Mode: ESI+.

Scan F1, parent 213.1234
(213.124, 100.0) [C10H17N2O3+ precursor],(86.060, 11.5) [C4H8NO+],(170.069, 9.2) [C7H10N2O3+•],(185.127, 9.2) [C9H17N2O2+ (CO lost)],(169.135, 6.2),(167.117, 5.7) [C9H15N2O+ (CH2O2 lost)],(86.096, 5.2) [C5H12N+],(139.121, 5.1) [C8H15N2+ (C2H2O3 lost)],(122.093, 4.2),(129.101, 4.0) [C6H13N2O+ (C4H4O2 lost)],(195.112, 3.7) [C10H15N2O2+ (H2O lost)],(143.077, 3.5),(136.078, 3.4),(157.133, 3.2) [C8H17N2O+ (C2O2 lost)],(123.042, 3.1),(197.130, 3.1),(84.961, 2.6),(191.783, 2.5)
C10H17N2O3+; most likely C10H16N2O3 as [M+H]+. No structure assigned. Class: Carboxylic acids and derivatives. Retention 0.8 min.
Structure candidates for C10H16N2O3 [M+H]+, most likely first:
44% CC(C)C1NC(=O)C2CC(O)CN2C1=O
19% CC(C)C1NC(=O)C2C(O)CCN2C1=O
3% CC(C)C1N=C(O)C2CCC(O)N2C1=O (in silico)
34% not listed

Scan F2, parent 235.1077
(120.081, 100.0),(235.107, 27.6) [C12H15N2O3+ precursor],(162.092, 19.1) [C10H12NO+ (C2H3NO2 lost)],(86.099, 17.9),(207.110, 15.6),(79.939, 12.8),(82.054, 12.5),(91.056, 12.5),(167.091, 10.1),(103.056, 9.7),(130.060, 9.3),(176.129, 9.3),(211.095, 8.6),(187.085, 8.2) [C11H11N2O+ (CH4O2 lost)],(206.038, 7.8),(134.097, 7.4),(192.117, 7.4),(207.163, 7.0)
C12H15N2O3+; most likely C12H14N2O3 as [M+H]+. No structure assigned. Class: Carboxylic acids and derivatives. Retention 1.0 min.

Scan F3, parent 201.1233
(201.123, 100.0) [C9H17N2O3+ precursor],(86.096, 47.2) [C5H12N+],(155.080, 45.7) [C7H11N2O2+ (C2H6O lost)],(173.128, 30.2) [C8H17N2O2+ (CO lost)],(155.120, 11.4),(158.959, 9.8),(156.101, 8.0) [C8H14NO2+ (CH3NO lost)],(170.048, 7.7),(183.115, 6.6),(85.065, 6.4) [C5H9O+],(114.090, 5.6) [C6H12NO+ (C3H5NO2 lost)],(141.100, 5.4),(182.119, 4.7),(128.101, 4.3),(120.078, 4.1),(127.086, 4.1) [C6H11N2O+ (C3H6O2 lost)],(167.003, 4.0),(168.085, 3.8)
C9H17N2O3+; most likely C9H16N2O3 as [M+H]+. No structure assigned. Class: Carboxylic acids and derivatives. Retention 0.9 min.
Structure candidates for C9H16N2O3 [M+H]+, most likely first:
32% CC(C)CC1N=C(O)C(CO)N=C1O
15% Cyclo-(Ile-Ser), CCC(C)C1NC(=O)C(CO)NC1=O
6% 1,3-diethyl-6-(hydroxymethyl)piperazine-2,5-dione, CCC1NC(=O)C(CO)N(CC)C1=O
47% not listed

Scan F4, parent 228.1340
(211.108, 100.0) [C10H15N2O3+ (NH3 lost)],(141.102, 41.3) [C7H13N2O+ (C3H5NO2 lost)],(113.107, 19.1) [C6H13N2+],(86.097, 16.4) [C5H12N+],(169.097, 14.7) [C8H13N2O2+ (C2H5NO lost)],(212.107, 13.8),(228.132, 8.4) [C10H18N3O3+ precursor],(85.038, 6.6),(113.033, 5.7) [C4H5N2O2+],(110.072, 5.4) [C5H8N3+],(142.103, 5.4),(84.079, 4.0),(170.100, 3.9),(155.117, 3.6),(161.087, 2.8),(156.073, 2.4),(195.098, 2.4),(203.079, 2.4)
C10H18N3O3+; most likely C10H17N3O3 as [M+H]+. No structure assigned. Class: Carboxylic acids and derivatives. Retention 0.7 min.
Structure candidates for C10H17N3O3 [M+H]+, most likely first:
39% Cordycedipeptide A, CCC(C)C1NC(=O)C(CC(N)=O)NC1=O
20% CC(C)CC1NC(=O)C(CC(N)=O)NC1=O
41% not listed

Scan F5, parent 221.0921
(175.086, 100.0) [C10H11N2O+ (CH2O2 lost)],(221.091, 65.4) [C11H13N2O3+ precursor],(158.061, 48.9) [C10H8NO+ (CH5NO2 lost)],(132.046, 42.4),(130.063, 38.1),(120.079, 18.2),(107.047, 12.5),(157.077, 9.6) [C10H9N2+ (CH2O2 + H2O lost)],(86.097, 8.7),(84.080, 8.5) [C5H10N+],(110.071, 7.9),(133.050, 7.7),(175.118, 7.7),(189.117, 7.4),(204.062, 6.9),(132.094, 6.6),(132.075, 6.4),(143.118, 6.3)
C11H13N2O3+; most likely C11H12N2O3 as [M+H]+. No structure assigned. Retention 0.6 min.
Structure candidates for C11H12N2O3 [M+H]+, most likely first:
52% Oxindolylalanine, NC(CC1C(=O)Nc2ccccc21)C(=O)O
4% 2-(3-amino-2-oxo-3,4-dihydro-1H-quinolin-4-yl)acetic acid, NC1C(=O)Nc2ccccc2C1CC(=O)O
44% not listed

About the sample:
Study organism: Homo sapiens
MS platform: maXis
Preparation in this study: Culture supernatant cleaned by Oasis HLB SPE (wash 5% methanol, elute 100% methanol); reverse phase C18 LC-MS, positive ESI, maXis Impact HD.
Strain: Bacillus smithii 7 3 47FAA
Material: culture supernatant
Setting: aerobic
Medium: brain heart infusion broth
Extract: SPE, 100% methanol elution
Method: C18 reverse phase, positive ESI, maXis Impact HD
Dataset: HMP cultures full set
Tags: bacteria, cultures, gut
MassIVE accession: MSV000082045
